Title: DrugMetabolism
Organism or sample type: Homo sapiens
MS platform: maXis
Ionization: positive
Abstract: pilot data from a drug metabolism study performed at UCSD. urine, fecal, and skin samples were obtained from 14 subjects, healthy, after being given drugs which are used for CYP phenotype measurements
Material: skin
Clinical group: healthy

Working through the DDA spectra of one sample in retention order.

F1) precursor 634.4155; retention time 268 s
142.0841 7
154.0841 15
172.0934 6
365.1353 100 C16H16F3N6O+
366.1427 12
367.1443 4
424.3490 5
436.3495 6
437.3511 4
454.3548 53
455.3560 26
472.3632 8
473.3644 4
573.8334 4
616.4055 9 C32H49F3N9+ loss of H2O
631.4207 3
632.3837 9
632.8802 7
Interpretation: Ion C32H51F3N9O+; neutral C32H50F3N9O, RDBE 11; structure open.

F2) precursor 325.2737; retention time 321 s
81.0645 7
85.0947 5
109.0974 8
113.0944 12 C7H13O+
121.0974 9
123.1099 6
127.1077 12
135.1142 10
151.1444 5
169.1208 17 C10H17O2+
195.1376 4 C12H19O2+
209.1512 6 C13H21O2+
261.2199 10 C18H29O+ loss of C2H8O2
262.2248 6
279.2326 64 C18H31O2+ loss of C2H6O
280.2384 15
311.3028 6
325.2723 100 C20H37O3+ precursor
Interpretation: Ion formula C20H37O3+; adduct and structure open.

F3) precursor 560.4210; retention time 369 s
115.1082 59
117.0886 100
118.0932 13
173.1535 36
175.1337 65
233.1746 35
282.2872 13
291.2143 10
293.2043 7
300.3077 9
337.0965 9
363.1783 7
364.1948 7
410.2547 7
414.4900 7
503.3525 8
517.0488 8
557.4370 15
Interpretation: No annotation.

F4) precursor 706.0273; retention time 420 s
108.0829 14 C4H11FNO+
109.0979 8
115.1104 25 C7H15O+
117.0909 33 C6H13O2+
118.0884 10
137.1063 12
166.1278 17
173.1526 29 C10H21O2+
175.1314 50 C9H19O3+
233.1773 37
283.2634 18
291.2127 12
309.2780 18
349.2589 9
365.1372 100
366.1447 14
409.7732 14
523.3710 9
Interpretation: Best formula C20H22BrF2N5O16 as [M+H]+; not identified further.
